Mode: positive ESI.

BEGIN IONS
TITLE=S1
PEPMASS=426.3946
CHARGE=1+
71.0866 4
85.1011 3
93.0700 5 C7H9+
121.1008 10 C9H13+
138.1281 65 C9H16N+
139.1310 7
166.1226 61 C10H16NO+
167.1255 8
184.1330 36 C10H18NO2+
185.1371 5
240.2692 19 C16H34N+ (loss of C10H18O3)
241.2721 4
242.2843 100 C16H36N+ (loss of C10H16O3)
243.2873 18
380.3885 27 C25H50NO+ (loss of CH2O2)
381.3919 8
408.3831 19 C26H50NO2+ (loss of H2O)
409.3838 5
END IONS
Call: Likely formula C26H51NO3 ([M+H]+, ion C26H52NO3+). Class: Fatty Acyls. It comes off at 8.7 min.
Structure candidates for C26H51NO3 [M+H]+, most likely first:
  CCCCCCCCCCCCCCCCNC(=O)CCCCCCCCC(=O)O (in silico) 18%
  other 82%

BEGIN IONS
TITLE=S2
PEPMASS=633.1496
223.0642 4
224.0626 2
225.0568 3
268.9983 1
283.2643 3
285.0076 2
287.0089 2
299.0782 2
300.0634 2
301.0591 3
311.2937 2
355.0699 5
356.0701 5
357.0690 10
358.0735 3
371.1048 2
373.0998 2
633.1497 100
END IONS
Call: No annotation. It comes off at 9.1 min.

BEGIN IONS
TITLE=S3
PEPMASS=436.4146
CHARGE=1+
71.0856 6 C5H11+
93.0691 9 C7H9+
95.0866 6 C7H11+
97.1005 6 C7H13+
121.1003 15 C9H13+
138.1272 100 C9H16N+
139.1320 12
166.1230 68 C10H16NO+
167.1278 5
179.0000 10
184.1330 46 C10H18NO2+
229.0032 6
268.2978 29
269.3108 7
270.3149 87 C18H40N+ (loss of C10H14O2)
271.3176 24
408.4158 27
436.4101 8
END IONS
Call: Composition C28H54NO2+; not identified further. This ion alone may not settle the call. It comes off at 9.3 min.

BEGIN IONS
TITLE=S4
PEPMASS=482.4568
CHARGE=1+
85.1008 8 C6H13+
121.1016 7 C9H13+
138.1283 68 C9H16N+
139.1305 7
156.1414 6
166.1225 63 C10H16NO+
167.1289 10
184.1343 68 C10H18NO2+
185.1358 6
296.3309 21 C20H42N+ (loss of C10H18O3)
297.3340 11
298.3477 100 C20H44N+ (loss of C10H16O3)
299.3537 24
436.4467 24
437.4496 13
438.4588 5
464.4493 21
465.4517 14
END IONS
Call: Likely formula C30H59NO3 ([M+H]+, ion C30H60NO3+). It comes off at 9.8 min.
Structure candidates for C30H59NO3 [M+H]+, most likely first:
  CCCCCCCCCCCCCCCCCCCCNC(=O)CCCCCCCCC(=O)O (in silico) 18%
  other 82%

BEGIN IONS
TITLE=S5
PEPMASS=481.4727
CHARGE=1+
80.9487 4
184.8888 3
198.1855 11 C12H24NO+
225.2334 9 C14H29N2+
226.2166 100 C14H28NO+
227.2211 22
243.2444 15 C14H31N2O+
281.2950 13 C18H37N2+
282.2791 99 C18H36NO+ (loss of C12H25NO)
283.2804 17
284.2827 5
299.3046 18 C18H39N2O+ (loss of C12H22O)
310.3096 11 C20H40NO+ (loss of C10H21NO)
481.4710 3 precursor
END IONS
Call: Likely formula C30H60N2O2 ([M+H]+, ion C30H61N2O2+). It comes off at 10.1 min.
Structure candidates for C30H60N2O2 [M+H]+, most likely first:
  CCCCCCCCCCCCCCCC(=O)NCCNC(=O)CCCCCCCCCCC (in silico) 18%
  other 82%

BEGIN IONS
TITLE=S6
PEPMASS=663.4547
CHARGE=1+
309.2815 3
311.2937 18
383.1407 11 C22H24O4P+
439.2063 38
440.2101 14
495.2685 100 C30H40O4P+ (loss of C12H24)
496.2714 42
497.2732 8
551.3294 78 C34H48O4P+ (loss of C8H16)
552.2842 4
552.3322 37
553.3317 4
607.3883 47
608.3920 17
609.3895 5
661.4323 4
661.4979 4
663.4535 24 precursor
END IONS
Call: [M+H]+ of Tris(2,4-di-tert-butylphenyl)phosphate (C42H63O4P); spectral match. CC(C)(C)c1ccc(OP(=O)(Oc2ccc(C(C)(C)C)cc2C(C)(C)C)Oc2ccc(C(C)(C)C)cc2C(C)(C)C)c(C(C)(C)C)c1. It comes off at 11.4 min.

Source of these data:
Organism: Acinonyx jubatus
Mass spectrometer: maXis
Sample metadata: time: day 10 of diet change; material: feces; health: healthy
Data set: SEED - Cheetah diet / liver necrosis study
